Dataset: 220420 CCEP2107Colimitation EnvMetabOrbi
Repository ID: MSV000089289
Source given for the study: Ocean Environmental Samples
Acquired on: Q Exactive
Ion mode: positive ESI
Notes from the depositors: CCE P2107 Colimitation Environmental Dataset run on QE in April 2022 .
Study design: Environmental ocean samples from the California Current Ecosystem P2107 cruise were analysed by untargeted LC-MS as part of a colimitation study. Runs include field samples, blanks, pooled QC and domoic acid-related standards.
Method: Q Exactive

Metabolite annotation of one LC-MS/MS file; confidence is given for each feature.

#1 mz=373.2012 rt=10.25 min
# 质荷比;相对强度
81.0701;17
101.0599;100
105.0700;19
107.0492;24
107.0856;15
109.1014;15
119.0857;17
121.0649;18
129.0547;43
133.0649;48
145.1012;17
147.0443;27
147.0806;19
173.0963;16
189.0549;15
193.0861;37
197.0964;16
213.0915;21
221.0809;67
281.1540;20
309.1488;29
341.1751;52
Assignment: The ion is C22H29O5+. Confidence 1.00.
Peak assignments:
- 81.0701: C6H9+
- 101.0599: C5H9O2+
- 105.0700: C8H9+
- 107.0492: C7H7O+
- 107.0856: C8H11+
- 109.1014: C8H13+
- 119.0857: C9H11+
- 121.0649: C8H9O+
- 129.0547: C6H9O3+
- 133.0649: C9H9O+
- 145.1012: C11H13+
- 147.0443: C9H7O2+
- 147.0806: C10H11O+
- 173.0963: C12H13O+
- 189.0549: C11H9O3+
- 193.0861: C11H13O3+
- 197.0964: C14H13O+
- 213.0915: C14H13O2+
- 221.0809: C12H13O4+
- 281.1540: C19H21O2+
- 309.1488: C20H21O3+
- 341.1751: C21H25O4+

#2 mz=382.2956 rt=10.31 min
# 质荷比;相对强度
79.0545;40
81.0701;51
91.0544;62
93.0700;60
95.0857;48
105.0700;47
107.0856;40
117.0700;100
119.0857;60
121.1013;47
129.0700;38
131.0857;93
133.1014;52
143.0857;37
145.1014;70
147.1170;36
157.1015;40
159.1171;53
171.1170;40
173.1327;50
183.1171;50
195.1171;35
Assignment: The ion is C22H40NO4+. Confidence 0.98.
Peak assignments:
- 79.0545: C6H7+
- 81.0701: C6H9+
- 91.0544: C7H7+
- 93.0700: C7H9+
- 95.0857: C7H11+
- 105.0700: C8H9+
- 107.0856: C8H11+
- 117.0700: C9H9+
- 119.0857: C9H11+
- 121.1013: C9H13+
- 129.0700: C10H9+
- 131.0857: C10H11+
- 133.1014: C10H13+
- 143.0857: C11H11+
- 145.1014: C11H13+
- 147.1170: C11H15+
- 157.1015: C12H13+
- 159.1171: C12H15+
- 171.1170: C13H15+
- 173.1327: C13H17+
- 183.1171: C14H15+
- 195.1171: C15H15+

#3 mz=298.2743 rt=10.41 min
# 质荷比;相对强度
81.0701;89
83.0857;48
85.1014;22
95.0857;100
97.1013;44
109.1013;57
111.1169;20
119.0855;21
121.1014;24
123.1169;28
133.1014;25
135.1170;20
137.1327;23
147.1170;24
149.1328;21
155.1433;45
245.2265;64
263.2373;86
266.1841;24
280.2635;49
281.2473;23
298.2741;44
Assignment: The ion is C18H36NO2+. Class: Fatty Acyls. Confidence 1.00.
Peak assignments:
- 81.0701: C6H9+
- 83.0857: C6H11+
- 85.1014: C6H13+
- 95.0857: C7H11+
- 97.1013: C7H13+
- 109.1013: C8H13+
- 111.1169: C8H15+
- 119.0855: C9H11+
- 121.1014: C9H13+
- 123.1169: C9H15+
- 133.1014: C10H13+
- 135.1170: C10H15+
- 137.1327: C10H17+
- 147.1170: C11H15+
- 149.1328: C11H17+
- 155.1433: C10H19O+
- 245.2265: C18H29+
- 263.2373: C18H31O+
- 280.2635: C18H34NO+
- 281.2473: C18H33O2+
- 298.2741: C18H36NO2+ precursor

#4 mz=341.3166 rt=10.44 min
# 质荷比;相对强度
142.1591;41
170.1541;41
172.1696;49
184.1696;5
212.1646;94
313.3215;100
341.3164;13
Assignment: The ion is C20H41N2O2+. Confidence 1.00.
Peak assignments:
- 142.1591: C9H20N+
- 170.1541: C10H20NO+
- 172.1696: C10H22NO+
- 184.1696: C11H22NO+
- 212.1646: C12H22NO2+
- 313.3215: C19H41N2O+
- 341.3164: C20H41N2O2+ precursor

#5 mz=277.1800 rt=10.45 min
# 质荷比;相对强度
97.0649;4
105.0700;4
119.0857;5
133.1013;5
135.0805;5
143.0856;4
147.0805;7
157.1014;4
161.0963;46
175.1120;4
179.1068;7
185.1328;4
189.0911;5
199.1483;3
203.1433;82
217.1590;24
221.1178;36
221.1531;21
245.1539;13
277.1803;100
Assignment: The ion is C17H25O3+. Confidence 1.00.
Peak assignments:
- 97.0649: C6H9O+
- 105.0700: C8H9+
- 119.0857: C9H11+
- 133.1013: C10H13+
- 135.0805: C9H11O+
- 143.0856: C11H11+
- 147.0805: C10H11O+
- 157.1014: C12H13+
- 161.0963: C11H13O+
- 175.1120: C12H15O+
- 179.1068: C11H15O2+
- 185.1328: C14H17+
- 189.0911: C12H13O2+
- 199.1483: C15H19+
- 203.1433: C14H19O+
- 217.1590: C15H21O+
- 221.1178: C13H17O3+
- 221.1531: C14H21O2+
- 245.1539: C16H21O2+
- 277.1803: C17H25O3+ precursor

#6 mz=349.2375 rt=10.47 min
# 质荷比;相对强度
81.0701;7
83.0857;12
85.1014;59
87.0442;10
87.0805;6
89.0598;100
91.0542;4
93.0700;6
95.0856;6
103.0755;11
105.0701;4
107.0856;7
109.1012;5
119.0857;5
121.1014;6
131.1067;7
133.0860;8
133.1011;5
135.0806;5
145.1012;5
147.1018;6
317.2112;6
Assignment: Likely formula C21H32O4 ([M+H]+, ion C21H33O4+). Confidence 0.77.
Peak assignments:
- 81.0701: C6H9+
- 83.0857: C6H11+
- 85.1014: C6H13+
- 87.0442: C4H7O2+
- 87.0805: C5H11O+
- 91.0542: C7H7+
- 93.0700: C7H9+
- 95.0856: C7H11+
- 103.0755: C5H11O2+
- 105.0701: C8H9+
- 107.0856: C8H11+
- 109.1012: C8H13+
- 119.0857: C9H11+
- 121.1014: C9H13+
- 131.1067: C7H15O2+
- 133.1011: C10H13+
- 135.0806: C9H11O+
- 145.1012: C11H13+
- 147.1018: C7H15O3+
- 317.2112: C20H29O3+

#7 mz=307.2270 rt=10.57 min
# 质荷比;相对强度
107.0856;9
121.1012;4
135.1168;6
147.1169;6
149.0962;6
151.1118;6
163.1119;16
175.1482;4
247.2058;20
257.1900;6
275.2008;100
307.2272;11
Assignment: Likely formula C19H30O3 ([M+H]+, ion C19H31O3+). Confidence 0.92.
Peak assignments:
- 107.0856: C8H11+
- 121.1012: C9H13+
- 135.1168: C10H15+
- 147.1169: C11H15+
- 149.0962: C10H13O+
- 151.1118: C10H15O+
- 163.1119: C11H15O+
- 175.1482: C13H19+
- 247.2058: C17H27O+
- 257.1900: C18H25O+
- 275.2008: C18H27O2+
- 307.2272: C19H31O3+ precursor

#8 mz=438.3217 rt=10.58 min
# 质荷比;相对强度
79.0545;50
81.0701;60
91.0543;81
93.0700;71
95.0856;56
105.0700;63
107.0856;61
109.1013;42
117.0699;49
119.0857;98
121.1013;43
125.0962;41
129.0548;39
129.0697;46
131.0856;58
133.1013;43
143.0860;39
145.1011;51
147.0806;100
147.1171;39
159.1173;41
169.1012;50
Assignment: The ion is C25H44NO5+. Confidence 0.99.
Peak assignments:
- 79.0545: C6H7+
- 81.0701: C6H9+
- 91.0543: C7H7+
- 93.0700: C7H9+
- 95.0856: C7H11+
- 105.0700: C8H9+
- 107.0856: C8H11+
- 109.1013: C8H13+
- 117.0699: C9H9+
- 119.0857: C9H11+
- 121.1013: C9H13+
- 125.0962: C8H13O+
- 129.0548: C6H9O3+
- 129.0697: C10H9+
- 131.0856: C10H11+
- 133.1013: C10H13+
- 143.0860: C11H11+
- 145.1011: C11H13+
- 147.0806: C10H11O+
- 147.1171: C11H15+
- 159.1173: C12H15+
- 169.1012: C13H13+

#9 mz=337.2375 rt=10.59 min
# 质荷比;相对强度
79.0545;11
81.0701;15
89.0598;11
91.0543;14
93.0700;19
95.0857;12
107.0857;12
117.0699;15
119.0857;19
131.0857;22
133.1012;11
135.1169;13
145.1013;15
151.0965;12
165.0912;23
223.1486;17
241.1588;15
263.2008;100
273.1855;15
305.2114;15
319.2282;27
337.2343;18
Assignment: The ion is C20H33O4+. Confidence 1.00.
Peak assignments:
- 79.0545: C6H7+
- 81.0701: C6H9+
- 91.0543: C7H7+
- 93.0700: C7H9+
- 95.0857: C7H11+
- 107.0857: C8H11+
- 117.0699: C9H9+
- 119.0857: C9H11+
- 131.0857: C10H11+
- 133.1012: C10H13+
- 135.1169: C10H15+
- 145.1013: C11H13+
- 151.0965: C6H15O4+
- 165.0912: C10H13O2+
- 223.1486: C17H19+
- 241.1588: C17H21O+
- 263.2008: C17H27O2+
- 273.1855: C18H25O2+
- 305.2114: C19H29O3+
- 337.2343: C20H33O4+ precursor

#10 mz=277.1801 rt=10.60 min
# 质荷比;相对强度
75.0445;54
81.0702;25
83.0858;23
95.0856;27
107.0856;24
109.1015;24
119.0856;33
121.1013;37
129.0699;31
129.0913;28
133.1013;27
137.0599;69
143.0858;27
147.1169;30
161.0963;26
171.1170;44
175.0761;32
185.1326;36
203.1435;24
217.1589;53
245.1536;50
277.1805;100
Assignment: The ion is C17H25O3+. Confidence 1.00.
Peak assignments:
- 75.0445: C3H7O2+
- 81.0702: C6H9+
- 83.0858: C6H11+
- 95.0856: C7H11+
- 107.0856: C8H11+
- 109.1015: C8H13+
- 119.0856: C9H11+
- 121.1013: C9H13+
- 129.0699: C10H9+
- 129.0913: C7H13O2+
- 133.1013: C10H13+
- 137.0599: C8H9O2+
- 143.0858: C11H11+
- 147.1169: C11H15+
- 161.0963: C11H13O+
- 171.1170: C13H15+
- 175.0761: C11H11O2+
- 185.1326: C14H17+
- 203.1435: C14H19O+
- 217.1589: C15H21O+
- 245.1536: C16H21O2+
- 277.1805: C17H25O3+ precursor

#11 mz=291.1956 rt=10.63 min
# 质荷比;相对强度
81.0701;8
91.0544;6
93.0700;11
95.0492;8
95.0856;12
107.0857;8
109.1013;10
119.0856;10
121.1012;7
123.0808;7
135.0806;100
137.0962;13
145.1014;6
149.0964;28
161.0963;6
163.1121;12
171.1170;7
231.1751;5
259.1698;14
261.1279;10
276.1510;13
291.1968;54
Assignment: The ion is C18H27O3+. Confidence 1.00.
Peak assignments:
- 81.0701: C6H9+
- 91.0544: C7H7+
- 93.0700: C7H9+
- 95.0492: C6H7O+
- 95.0856: C7H11+
- 107.0857: C8H11+
- 109.1013: C8H13+
- 119.0856: C9H11+
- 121.1012: C9H13+
- 123.0808: C8H11O+
- 135.0806: C9H11O+
- 137.0962: C9H13O+
- 145.1014: C11H13+
- 149.0964: C10H13O+
- 161.0963: C11H13O+
- 163.1121: C11H15O+
- 171.1170: C13H15+
- 231.1751: C16H23O+
- 259.1698: C17H23O2+
- 291.1968: C18H27O3+ precursor

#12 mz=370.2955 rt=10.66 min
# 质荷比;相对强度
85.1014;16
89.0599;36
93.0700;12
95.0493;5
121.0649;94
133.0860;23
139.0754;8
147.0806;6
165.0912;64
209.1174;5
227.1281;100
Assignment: Likely formula C21H36O4 ([M+NH4]+, ion C21H40NO4+). Class: Phenol ethers. Confidence 0.99.
Peak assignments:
- 85.1014: C6H13+
- 93.0700: C7H9+
- 95.0493: C6H7O+
- 121.0649: C8H9O+
- 139.0754: C8H11O2+
- 147.0806: C10H11O+
- 165.0912: C10H13O2+
- 227.1281: C12H19O4+
Structure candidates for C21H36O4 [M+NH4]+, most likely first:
- CCCCCCC(C)(C)c1ccc(OCCOCCOCCO)cc1 (0.29)
- not listed (0.71)

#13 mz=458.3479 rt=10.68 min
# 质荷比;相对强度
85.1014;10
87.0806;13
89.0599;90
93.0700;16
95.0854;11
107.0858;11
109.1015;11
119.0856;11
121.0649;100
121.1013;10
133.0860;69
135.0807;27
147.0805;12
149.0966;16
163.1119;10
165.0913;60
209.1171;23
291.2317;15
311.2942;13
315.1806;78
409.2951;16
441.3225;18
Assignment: The ion is C25H48NO6+. Class: Benzene and substituted derivatives. Confidence 1.00.
Peak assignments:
- 85.1014: C6H13+
- 87.0806: C5H11O+
- 93.0700: C7H9+
- 95.0854: C7H11+
- 107.0858: C8H11+
- 109.1015: C8H13+
- 119.0856: C9H11+
- 121.0649: C8H9O+
- 121.1013: C9H13+
- 135.0807: C9H11O+
- 147.0805: C10H11O+
- 149.0966: C10H13O+
- 163.1119: C11H15O+
- 165.0913: C10H13O2+
- 209.1171: C12H17O3+
- 311.2942: C20H39O2+
- 315.1806: C16H27O6+
- 409.2951: C24H41O5+
- 441.3225: C25H45O6+

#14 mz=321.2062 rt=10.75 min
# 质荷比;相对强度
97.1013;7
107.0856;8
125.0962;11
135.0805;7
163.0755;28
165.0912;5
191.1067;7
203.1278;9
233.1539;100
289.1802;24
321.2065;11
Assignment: Likely formula C19H28O4 ([M+H]+, ion C19H29O4+). Confidence 0.96.
Peak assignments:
- 97.1013: C7H13+
- 107.0856: C8H11+
- 125.0962: C8H13O+
- 135.0805: C9H11O+
- 163.0755: C10H11O2+
- 165.0912: C10H13O2+
- 191.1067: C12H15O2+
- 203.1278: C10H19O4+
- 233.1539: C15H21O2+
- 289.1802: C18H25O3+
- 321.2065: C19H29O4+ precursor

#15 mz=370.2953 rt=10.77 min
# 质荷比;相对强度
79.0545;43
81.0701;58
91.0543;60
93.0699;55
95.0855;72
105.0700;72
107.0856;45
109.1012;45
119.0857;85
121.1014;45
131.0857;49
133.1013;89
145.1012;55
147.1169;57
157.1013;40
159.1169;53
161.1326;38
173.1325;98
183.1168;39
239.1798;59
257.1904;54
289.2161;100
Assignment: Likely formula C21H36O4 ([M+NH4]+, ion C21H40NO4+). Confidence 0.98.
Peak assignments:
- 79.0545: C6H7+
- 81.0701: C6H9+
- 91.0543: C7H7+
- 93.0699: C7H9+
- 95.0855: C7H11+
- 105.0700: C8H9+
- 107.0856: C8H11+
- 109.1012: C8H13+
- 119.0857: C9H11+
- 121.1014: C9H13+
- 131.0857: C10H11+
- 133.1013: C10H13+
- 145.1012: C11H13+
- 147.1169: C11H15+
- 157.1013: C12H13+
- 159.1169: C12H15+
- 161.1326: C12H17+
- 173.1325: C13H17+
- 183.1168: C14H15+
- 239.1798: C18H23+
- 257.1904: C18H25O+
- 289.2161: C19H29O2+

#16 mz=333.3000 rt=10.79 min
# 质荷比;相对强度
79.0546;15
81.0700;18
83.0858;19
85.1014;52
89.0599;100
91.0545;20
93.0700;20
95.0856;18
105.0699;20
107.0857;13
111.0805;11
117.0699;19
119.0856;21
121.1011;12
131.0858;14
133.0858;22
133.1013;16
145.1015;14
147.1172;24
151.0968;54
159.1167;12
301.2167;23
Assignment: Likely formula C19H40O4 ([M+H]+, ion C19H41O4+). Class: Organooxygen compounds. Confidence 0.91.
Peak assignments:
- 79.0546: C6H7+
- 81.0700: C6H9+
- 83.0858: C6H11+
- 85.1014: C6H13+
- 91.0545: C7H7+
- 93.0700: C7H9+
- 95.0856: C7H11+
- 105.0699: C8H9+
- 107.0857: C8H11+
- 111.0805: C7H11O+
- 119.0856: C9H11+
- 121.1011: C9H13+
- 133.1013: C10H13+
- 147.1172: C11H15+
- 151.0968: C6H15O4+
Structure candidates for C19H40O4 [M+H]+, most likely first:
- 2-[2-(2-tridecoxyethoxy)ethoxy]ethanol, CCCCCCCCCCCCCOCCOCCOCCO (0.51)
- not listed (0.49)

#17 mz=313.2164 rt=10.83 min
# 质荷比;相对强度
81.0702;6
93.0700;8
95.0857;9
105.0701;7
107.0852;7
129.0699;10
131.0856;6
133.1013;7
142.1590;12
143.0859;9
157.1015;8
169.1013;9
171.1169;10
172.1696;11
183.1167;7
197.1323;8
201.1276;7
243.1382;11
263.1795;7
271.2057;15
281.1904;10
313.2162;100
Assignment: The ion is C21H29O2+. Confidence 1.00.
Peak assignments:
- 81.0702: C6H9+
- 93.0700: C7H9+
- 95.0857: C7H11+
- 105.0701: C8H9+
- 107.0852: C8H11+
- 129.0699: C10H9+
- 131.0856: C10H11+
- 133.1013: C10H13+
- 143.0859: C11H11+
- 157.1015: C12H13+
- 169.1013: C13H13+
- 171.1169: C13H15+
- 183.1167: C14H15+
- 197.1323: C15H17+
- 201.1276: C14H17O+
- 243.1382: C16H19O2+
- 263.1795: C20H23+
- 271.2057: C19H27O+
- 281.1904: C20H25O+
- 313.2162: C21H29O2+ precursor

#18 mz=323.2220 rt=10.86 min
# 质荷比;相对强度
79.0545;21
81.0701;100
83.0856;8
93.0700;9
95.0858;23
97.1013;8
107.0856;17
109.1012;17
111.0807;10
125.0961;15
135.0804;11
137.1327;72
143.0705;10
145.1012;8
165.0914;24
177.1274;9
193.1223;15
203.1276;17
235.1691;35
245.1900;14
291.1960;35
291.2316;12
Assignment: The ion is C19H31O4+. Confidence 0.91.
Peak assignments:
- 79.0545: C6H7+
- 81.0701: C6H9+
- 83.0856: C6H11+
- 93.0700: C7H9+
- 95.0858: C7H11+
- 97.1013: C7H13+
- 107.0856: C8H11+
- 109.1012: C8H13+
- 111.0807: C7H11O+
- 125.0961: C8H13O+
- 135.0804: C9H11O+
- 137.1327: C10H17+
- 143.0705: C7H11O3+
- 145.1012: C11H13+
- 165.0914: C10H13O2+
- 177.1274: C12H17O+
- 193.1223: C12H17O2+
- 203.1276: C10H19O4+
- 235.1691: C15H23O2+
- 245.1900: C17H25O+
- 291.1960: C18H27O3+

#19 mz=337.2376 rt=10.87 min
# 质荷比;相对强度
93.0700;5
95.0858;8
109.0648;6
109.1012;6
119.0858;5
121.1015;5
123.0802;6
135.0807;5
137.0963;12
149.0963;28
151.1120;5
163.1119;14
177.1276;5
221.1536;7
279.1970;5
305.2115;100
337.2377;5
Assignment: The ion is C20H33O4+. Confidence 1.00.
Peak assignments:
- 93.0700: C7H9+
- 95.0858: C7H11+
- 109.0648: C7H9O+
- 109.1012: C8H13+
- 119.0858: C9H11+
- 121.1015: C9H13+
- 123.0802: C8H11O+
- 135.0807: C9H11O+
- 137.0963: C9H13O+
- 149.0963: C10H13O+
- 151.1120: C10H15O+
- 163.1119: C11H15O+
- 177.1276: C12H17O+
- 221.1536: C14H21O2+
- 305.2115: C19H29O3+
- 337.2377: C20H33O4+ precursor

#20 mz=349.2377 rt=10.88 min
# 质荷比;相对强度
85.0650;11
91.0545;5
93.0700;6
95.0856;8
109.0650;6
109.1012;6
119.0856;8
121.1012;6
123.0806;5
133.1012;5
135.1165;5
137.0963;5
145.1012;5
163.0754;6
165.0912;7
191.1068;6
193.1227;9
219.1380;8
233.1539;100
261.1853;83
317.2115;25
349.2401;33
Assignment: The ion is C21H33O4+. Confidence 1.00.
Peak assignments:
- 85.0650: C5H9O+
- 91.0545: C7H7+
- 93.0700: C7H9+
- 95.0856: C7H11+
- 109.0650: C7H9O+
- 109.1012: C8H13+
- 119.0856: C9H11+
- 121.1012: C9H13+
- 123.0806: C8H11O+
- 133.1012: C10H13+
- 135.1165: C10H15+
- 137.0963: C9H13O+
- 145.1012: C11H13+
- 163.0754: C10H11O2+
- 165.0912: C10H13O2+
- 191.1068: C12H15O2+
- 193.1227: C12H17O2+
- 219.1380: C14H19O2+
- 233.1539: C15H21O2+
- 261.1853: C17H25O2+
- 317.2115: C20H29O3+
- 349.2401: C21H33O4+ precursor

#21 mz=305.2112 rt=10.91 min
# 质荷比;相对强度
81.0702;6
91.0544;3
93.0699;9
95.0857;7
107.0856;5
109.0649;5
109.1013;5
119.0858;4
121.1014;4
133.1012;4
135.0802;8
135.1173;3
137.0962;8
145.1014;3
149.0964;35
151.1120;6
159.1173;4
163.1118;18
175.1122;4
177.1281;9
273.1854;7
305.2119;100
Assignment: The ion is C19H29O3+. Confidence 1.00.
Peak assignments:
- 81.0702: C6H9+
- 91.0544: C7H7+
- 93.0699: C7H9+
- 95.0857: C7H11+
- 107.0856: C8H11+
- 109.0649: C7H9O+
- 109.1013: C8H13+
- 119.0858: C9H11+
- 121.1014: C9H13+
- 133.1012: C10H13+
- 135.0802: C9H11O+
- 135.1173: C10H15+
- 137.0962: C9H13O+
- 145.1014: C11H13+
- 149.0964: C10H13O+
- 151.1120: C10H15O+
- 159.1173: C12H15+
- 163.1118: C11H15O+
- 175.1122: C12H15O+
- 177.1281: C12H17O+
- 273.1854: C18H25O2+
- 305.2119: C19H29O3+ precursor

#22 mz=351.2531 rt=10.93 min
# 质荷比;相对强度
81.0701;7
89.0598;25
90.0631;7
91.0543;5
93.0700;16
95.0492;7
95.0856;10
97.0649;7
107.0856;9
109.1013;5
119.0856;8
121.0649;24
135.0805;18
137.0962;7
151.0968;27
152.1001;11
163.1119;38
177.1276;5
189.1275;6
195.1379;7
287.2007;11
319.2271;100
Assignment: Likely formula C21H34O4 ([M+H]+, ion C21H35O4+). Confidence 0.96.
Peak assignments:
- 81.0701: C6H9+
- 91.0543: C7H7+
- 93.0700: C7H9+
- 95.0492: C6H7O+
- 95.0856: C7H11+
- 97.0649: C6H9O+
- 107.0856: C8H11+
- 109.1013: C8H13+
- 119.0856: C9H11+
- 121.0649: C8H9O+
- 135.0805: C9H11O+
- 137.0962: C9H13O+
- 151.0968: C6H15O4+
- 163.1119: C11H15O+
- 177.1276: C12H17O+
- 189.1275: C13H17O+
- 195.1379: C12H19O2+
- 287.2007: C19H27O2+
- 319.2271: C20H31O3+

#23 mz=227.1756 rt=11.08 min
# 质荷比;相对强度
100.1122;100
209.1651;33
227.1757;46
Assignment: The ion is C12H23N2O2+. Confidence 1.00.
Peak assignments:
- 100.1122: C6H14N+
- 209.1651: C12H21N2O+
- 227.1757: C12H23N2O2+ precursor

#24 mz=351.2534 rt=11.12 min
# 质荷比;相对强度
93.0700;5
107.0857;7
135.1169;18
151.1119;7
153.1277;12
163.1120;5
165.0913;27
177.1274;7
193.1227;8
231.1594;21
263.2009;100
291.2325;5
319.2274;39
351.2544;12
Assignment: Likely formula C21H34O4 ([M+H]+, ion C21H35O4+). Confidence 0.90.
Peak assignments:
- 93.0700: C7H9+
- 107.0857: C8H11+
- 135.1169: C10H15+
- 151.1119: C10H15O+
- 153.1277: C10H17O+
- 163.1120: C11H15O+
- 165.0913: C10H13O2+
- 177.1274: C12H17O+
- 193.1227: C12H17O2+
- 231.1594: C12H23O4+
- 263.2009: C17H27O2+
- 291.2325: C19H31O2+
- 319.2274: C20H31O3+
- 351.2544: C21H35O4+ precursor

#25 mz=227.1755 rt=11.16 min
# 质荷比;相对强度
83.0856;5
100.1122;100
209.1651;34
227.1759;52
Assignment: The ion is C12H23N2O2+. Confidence 1.00.
Peak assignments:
- 83.0856: C6H11+
- 100.1122: C6H14N+
- 209.1651: C12H21N2O+
- 227.1759: C12H23N2O2+ precursor
